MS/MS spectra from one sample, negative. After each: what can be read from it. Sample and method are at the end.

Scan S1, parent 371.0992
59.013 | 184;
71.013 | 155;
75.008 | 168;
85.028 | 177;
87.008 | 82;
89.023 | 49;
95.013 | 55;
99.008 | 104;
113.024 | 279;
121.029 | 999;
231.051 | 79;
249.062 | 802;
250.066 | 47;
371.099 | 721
Neutral formula C16H20O10 ([M-H]-); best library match 6-(3-benzoyloxy-2-hydroxypropoxy)-3,4,5-trihydroxyoxane-2-carboxylic acid, SMILES O=C(OCC(O)COC1OC(C(=O)O)C(O)C(O)C1O)c1ccccc1. Isomers are not excluded. Collision energy 27.5.

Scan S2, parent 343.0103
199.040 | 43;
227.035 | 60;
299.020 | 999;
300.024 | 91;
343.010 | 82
Likely formula C16H8O9 ([M-H]-, ion C16H7O9-). Confidence 0.99. Collision energy 27.5.

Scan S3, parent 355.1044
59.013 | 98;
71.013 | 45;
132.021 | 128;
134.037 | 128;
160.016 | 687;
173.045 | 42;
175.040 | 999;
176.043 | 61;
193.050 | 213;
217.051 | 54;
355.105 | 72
Fragment formulas: 193.050 C10H9O4-, 175.040 C10H7O3-. Likely formula C16H20O9 ([M-H]-, ion C16H19O9-). Likely class: Cinnamic acids and derivatives. Confidence 1.00. Collision energy 27.5.
Chance of each structure for C16H20O9 [M-H]-: COc1cc(C=CC(=O)OC2C(O)OC(CO)C(O)C2O)ccc1O 47% | HY-N2723, COc1cc(C=CC(=O)OCC2OC(O)C(O)C(O)C2O)ccc1O 4% | Feruloyl Hexoside, COc1cc(C=CC(=O)OC2OC(CO)C(O)C(O)C2O)ccc1O 4% | none of these 45%

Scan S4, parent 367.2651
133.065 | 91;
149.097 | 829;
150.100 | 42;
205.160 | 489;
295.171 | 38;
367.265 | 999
Likely formula C25H36O2 ([M-H]-, ion C25H35O2-). Likely class: Benzene and substituted derivatives. Confidence 1.00. Collision energy 27.5.
Chance of each structure for C25H36O2 [M-H]-: CC(C)(C)CC(C)(C)c1ccc(O)c(Cc2cc(C(C)(C)C)ccc2O)c1 (in silico) 18% | CC(C)(C)c1cc(Cc2cccc(C(C)(C)C)c2O)c(O)c(C(C)(C)C)c1 4% | CC(C)(C)c1ccc(O)c(Cc2cc(C(C)(C)C)cc(C(C)(C)C)c2O)c1 (in silico) 3% | none of these 75%

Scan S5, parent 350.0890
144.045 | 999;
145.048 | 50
Likely formula C16H17NO8 ([M-H]-, ion C16H16NO8-). Confidence 0.94. Collision energy 27.5.
Chance of each structure for C16H17NO8 [M-H]-: O=C(O)c1cc(OC2OC(CO)C(O)C(O)C2O)nc2ccccc12 (in silico) 7% | O=C(O)c1nc2ccccc2cc1OC1OC(CO)C(O)C(O)C1O (in silico) 6% | none of these 87%

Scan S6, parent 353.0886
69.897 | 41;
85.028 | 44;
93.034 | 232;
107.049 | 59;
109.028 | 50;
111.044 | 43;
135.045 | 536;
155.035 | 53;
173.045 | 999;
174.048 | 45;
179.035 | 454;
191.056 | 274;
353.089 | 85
Neutral formula C16H18O9 ([M-H]-); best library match Cryptochlorogenic acid, SMILES O=C(C=Cc1ccc(O)c(O)c1)OC1C(O)CC(O)(C(=O)O)CC1O. Collision energy 27.5.

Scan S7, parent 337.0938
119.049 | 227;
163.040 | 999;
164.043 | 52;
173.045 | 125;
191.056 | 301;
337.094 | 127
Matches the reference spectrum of 1,3,4-trihydroxy-5-[(E)-3-(4-hydroxyphenyl)prop-2-enoyl]oxycyclohexane-1-carboxylic acid. Formula C16H18O8, ion [M-H]-, structure O=C(C=Cc1ccc(O)cc1)OC1CC(O)(C(=O)O)CC(O)C1O. Collision energy 27.5.

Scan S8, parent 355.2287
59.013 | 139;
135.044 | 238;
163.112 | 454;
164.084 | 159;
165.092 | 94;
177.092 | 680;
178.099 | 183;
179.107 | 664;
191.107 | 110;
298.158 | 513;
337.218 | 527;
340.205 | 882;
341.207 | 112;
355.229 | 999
Likely formula C23H32O3 ([M-H]-, ion C23H31O3-). Confidence 0.99. Collision energy 27.5.

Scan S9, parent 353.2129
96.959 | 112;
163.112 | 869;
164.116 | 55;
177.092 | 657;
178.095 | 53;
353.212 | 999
Likely formula C23H30O3 ([M-H]-, ion C23H29O3-). Likely class: Benzene and substituted derivatives. Confidence 1.00. Collision energy 27.5.
Chance of each structure for C23H30O3 [M-H]-: Cc1cc(Cc2cc(C)cc(C(C)(C)C=O)c2O)c(O)c(C(C)(C)C)c1 (in silico) 10% | Cc1cc(C(C)(C)C)cc(Cc2cc(C(C)(C)C)cc(C=O)c2O)c1O 9% | Cc1cc(Cc2cc(C=O)cc(C(C)(C)C)c2O)c(O)c(C(C)(C)C)c1 (in silico) 4% | bis(3-tert-butyl-2-hydroxy-5-methylphenyl)methanone, Cc1cc(C(=O)c2cc(C)cc(C(C)(C)C)c2O)c(O)c(C(C)(C)C)c1 3% | none of these 74%

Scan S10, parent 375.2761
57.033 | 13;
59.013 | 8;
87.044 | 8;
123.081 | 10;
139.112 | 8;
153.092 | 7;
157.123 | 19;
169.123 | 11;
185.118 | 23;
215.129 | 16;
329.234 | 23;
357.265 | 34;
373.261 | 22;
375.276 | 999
Likely formula C20H40O6 ([M-H]-, ion C20H39O6-). Confidence 1.00. Collision energy 27.5.

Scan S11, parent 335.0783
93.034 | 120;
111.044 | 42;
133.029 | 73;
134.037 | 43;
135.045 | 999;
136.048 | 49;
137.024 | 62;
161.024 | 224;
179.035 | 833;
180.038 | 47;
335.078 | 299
Assigned ions: 179.035 C9H7O4-, 161.024 C9H5O3-, 135.045 C8H7O2-, 133.029 C8H5O2-. Likely formula C16H16O8 ([M-H]-, ion C16H15O8-). Confidence 1.00. Collision energy 27.5.
Chance of each structure for C16H16O8 [M-H]-: Dattelic acid, O=C(C=Cc1ccc(O)c(O)c1)OC1CC(C(=O)O)=CC(O)C1O 30% | O=C(C=Cc1ccc(O)c(O)c1)OC12CC(O)C(O)C(C1)OC2=O 10% | 3-Caffeoylquinic acid lactone, O=C(C=Cc1ccc(O)c(O)c1)OC1CC2(O)CC(OC2=O)C1O 5% | 4-o-caffeoylshikimic acid, O=C(C=Cc1ccc(O)c(O)c1)OC1C(O)C=C(C(=O)O)CC1O 5% | O=C(C=Cc1ccc(O)c(O)c1)OC1CC2(O)CC(O)C1OC2=O 4% | none of these 46%

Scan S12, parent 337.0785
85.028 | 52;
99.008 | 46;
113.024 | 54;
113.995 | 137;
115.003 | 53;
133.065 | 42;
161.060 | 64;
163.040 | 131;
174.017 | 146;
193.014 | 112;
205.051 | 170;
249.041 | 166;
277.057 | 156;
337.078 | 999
Main product ions: 277.057 C10H13O9-, 205.051 C11H9O4-, 193.014 C9H5O5-, 163.040 C9H7O3-. The ion is C12H17O11-. Confidence 1.00. Collision energy 27.5.

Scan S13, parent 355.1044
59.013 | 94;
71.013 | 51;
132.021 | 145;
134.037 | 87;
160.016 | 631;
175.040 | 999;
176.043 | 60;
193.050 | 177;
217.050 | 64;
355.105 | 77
Likely formula C16H20O9 ([M-H]-, ion C16H19O9-). Likely class: Cinnamic acids and derivatives. Confidence 1.00. Collision energy 27.5.
Chance of each structure for C16H20O9 [M-H]-: COc1cc(C=CC(=O)OC2C(O)OC(CO)C(O)C2O)ccc1O 47% | HY-N2723, COc1cc(C=CC(=O)OCC2OC(O)C(O)C(O)C2O)ccc1O 4% | Feruloyl Hexoside, COc1cc(C=CC(=O)OC2OC(CO)C(O)C(O)C2O)ccc1O 4% | none of these 45%

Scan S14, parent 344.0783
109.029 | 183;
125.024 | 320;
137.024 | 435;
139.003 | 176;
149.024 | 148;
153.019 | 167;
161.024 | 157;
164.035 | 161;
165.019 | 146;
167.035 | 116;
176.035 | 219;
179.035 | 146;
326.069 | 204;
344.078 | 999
Likely formula C17H15NO7 ([M-H]-, ion C17H14NO7-). Confidence 0.99. Collision energy 27.5.

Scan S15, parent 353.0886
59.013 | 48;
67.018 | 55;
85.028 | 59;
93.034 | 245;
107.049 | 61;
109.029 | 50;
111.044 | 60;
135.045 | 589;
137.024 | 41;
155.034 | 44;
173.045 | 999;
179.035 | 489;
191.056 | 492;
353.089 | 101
Putatively Cryptochlorogenic acid (C16H18O9, [M-H]-): O=C(C=Cc1ccc(O)c(O)c1)OC1C(O)CC(O)(C(=O)O)CC1O. Collision energy 27.5.

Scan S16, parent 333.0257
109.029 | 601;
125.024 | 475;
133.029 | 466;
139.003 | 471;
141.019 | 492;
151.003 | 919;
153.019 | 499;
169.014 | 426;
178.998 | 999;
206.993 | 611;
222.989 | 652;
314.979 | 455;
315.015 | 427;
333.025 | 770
The ion is C15H9O9-. Confidence 1.00. Collision energy 27.5.

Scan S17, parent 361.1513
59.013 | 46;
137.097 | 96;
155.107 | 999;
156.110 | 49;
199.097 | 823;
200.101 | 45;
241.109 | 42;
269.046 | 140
Likely formula C16H26O9 ([M-H]-, ion C16H25O9-). Confidence 0.99. Collision energy 27.5.
Chance of each structure for C16H26O9 [M-H]-: CC(=CCCC(C)CC(=O)O)C(=O)OC1OC(CO)C(O)C(O)C1O (in silico) 7% | CC(CC=CCC(C)C(=O)OC1OC(CO)C(O)C(O)C1O)C(=O)O (in silico) 3% | none of these 90%

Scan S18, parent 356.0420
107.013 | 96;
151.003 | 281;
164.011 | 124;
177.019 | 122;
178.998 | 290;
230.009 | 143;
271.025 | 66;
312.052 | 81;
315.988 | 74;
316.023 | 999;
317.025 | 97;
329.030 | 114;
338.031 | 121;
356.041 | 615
Likely formula C17H11NO8 ([M-H]-, ion C17H10NO8-). Confidence 0.95. Collision energy 27.5.

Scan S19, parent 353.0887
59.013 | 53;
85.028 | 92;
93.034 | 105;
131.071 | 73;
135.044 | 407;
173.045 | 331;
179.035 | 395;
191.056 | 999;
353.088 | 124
The ion is C16H17O9-. Likely class: Organooxygen compounds. Confidence 1.00. Collision energy 27.5.

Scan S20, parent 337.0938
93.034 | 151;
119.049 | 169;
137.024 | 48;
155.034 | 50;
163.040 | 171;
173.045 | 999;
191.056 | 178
Neutral formula C16H18O8 ([M-H]-); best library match 4-P-Coumaroylquinic acid, SMILES O=C(C=Cc1ccc(O)cc1)OC1C(O)CC(O)(C(=O)O)CC1O. Compound class: Organic oxygen compounds > Organooxygen compounds. Collision energy 27.5.

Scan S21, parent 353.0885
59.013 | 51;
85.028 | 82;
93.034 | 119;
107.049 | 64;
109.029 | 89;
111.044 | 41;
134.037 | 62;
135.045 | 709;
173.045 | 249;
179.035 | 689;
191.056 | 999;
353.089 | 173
Fragments: 191.056 C7H11O6-, 135.045 C8H7O2-. The ion is C16H17O9-. Likely class: Organooxygen compounds. Confidence 1.00. Collision energy 27.5.

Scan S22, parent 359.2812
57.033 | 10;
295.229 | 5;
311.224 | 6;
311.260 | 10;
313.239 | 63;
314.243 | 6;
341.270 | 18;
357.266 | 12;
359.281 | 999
Likely formula C20H40O5 ([M-H]-, ion C20H39O5-). Likely class: Fatty Acyls. Confidence 0.99. Collision energy 27.5.
Chance of each structure for C20H40O5 [M-H]-: ethyl 9,10,18-trihydroxyoctadecanoate, CCOC(=O)CCCCCCCC(O)C(O)CCCCCCCCO 10% | none of these 90%

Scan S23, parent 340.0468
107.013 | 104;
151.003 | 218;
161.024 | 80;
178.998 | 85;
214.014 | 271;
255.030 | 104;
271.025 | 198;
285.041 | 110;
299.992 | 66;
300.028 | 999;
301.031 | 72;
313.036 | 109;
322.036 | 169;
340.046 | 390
Fragment formulas: 313.036 C16H9O7-, 285.041 C15H9O6-. Likely formula C17H11NO7 ([M-H]-, ion C17H10NO7-). Confidence 0.99. Collision energy 27.5.

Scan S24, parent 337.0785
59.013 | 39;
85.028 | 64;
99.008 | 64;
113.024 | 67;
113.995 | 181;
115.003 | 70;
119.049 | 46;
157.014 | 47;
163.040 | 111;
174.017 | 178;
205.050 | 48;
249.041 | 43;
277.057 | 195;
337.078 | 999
The ion is C12H17O11-. Likely class: Fatty Acyls. Confidence 1.00. Collision energy 27.5.

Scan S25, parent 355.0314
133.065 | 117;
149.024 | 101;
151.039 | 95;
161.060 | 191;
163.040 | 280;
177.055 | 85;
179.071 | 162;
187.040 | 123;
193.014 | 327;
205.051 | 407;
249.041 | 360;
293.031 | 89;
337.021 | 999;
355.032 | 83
Main product ions: 337.021 C14H9O10-, 249.041 C12H9O6-, 205.051 C11H9O4-, 193.014 C9H5O5-. [M-H]- of Chebulic acid (C14H12O11); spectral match. O=C(O)CC(C(=O)O)C1c2c(cc(O)c(O)c2O)C(=O)OC1C(=O)O. Collision energy 27.5.

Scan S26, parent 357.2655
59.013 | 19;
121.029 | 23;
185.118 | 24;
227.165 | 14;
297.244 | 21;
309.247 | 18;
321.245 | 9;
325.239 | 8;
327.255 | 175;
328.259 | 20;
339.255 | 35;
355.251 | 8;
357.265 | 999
The ion is C20H37O5-. Likely class: Fatty Acyls. Confidence 1.00. Collision energy 27.5.

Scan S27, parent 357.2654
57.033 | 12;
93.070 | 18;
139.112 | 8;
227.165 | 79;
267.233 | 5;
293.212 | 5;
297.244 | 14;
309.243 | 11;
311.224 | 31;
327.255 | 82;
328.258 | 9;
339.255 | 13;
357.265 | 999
The ion is C20H37O5-. Confidence 1.00. Collision energy 27.5.

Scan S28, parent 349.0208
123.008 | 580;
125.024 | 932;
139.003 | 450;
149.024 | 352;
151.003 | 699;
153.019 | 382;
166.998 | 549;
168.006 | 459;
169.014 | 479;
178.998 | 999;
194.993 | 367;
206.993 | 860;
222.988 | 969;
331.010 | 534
Fragments: 169.014 C7H5O5-, 153.019 C7H5O4-, 149.024 C8H5O3-. The ion is C15H9O10-. Confidence 1.00. Collision energy 27.5.

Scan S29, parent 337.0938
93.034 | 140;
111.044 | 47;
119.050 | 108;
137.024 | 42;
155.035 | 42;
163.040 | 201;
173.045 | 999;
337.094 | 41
Diagnostic: 163.040 coumarate. Putatively 4-P-Coumaroylquinic acid (C16H18O8, [M-H]-): C1(O)CC(O)(C(=O)O)CC(O)C1OC(=O)C=Cc1ccc(O)cc1 No standard was run, so an isomer is possible. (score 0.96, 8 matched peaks). Collision energy 27.5.

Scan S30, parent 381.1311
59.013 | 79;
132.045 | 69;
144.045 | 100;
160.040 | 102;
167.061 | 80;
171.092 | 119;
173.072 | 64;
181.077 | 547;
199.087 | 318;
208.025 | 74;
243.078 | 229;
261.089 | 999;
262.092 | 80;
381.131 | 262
Likely formula C17H22N2O8 ([M-H]-, ion C17H21N2O8-). Confidence 0.93. Collision energy 27.5.
Chance of each structure for C17H22N2O8 [M-H]-: NC(Cc1c(C2(O)OC(CO)C(O)C(O)C2O)[nH]c2ccccc12)C(=O)O 16% | none of these 84%

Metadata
Species named by the depositors: Vernicia fordii
Acquired on: Q Exactive
Dataset: Reference metabolome of Vernicia fordii, several tissues, redundant spectra removed
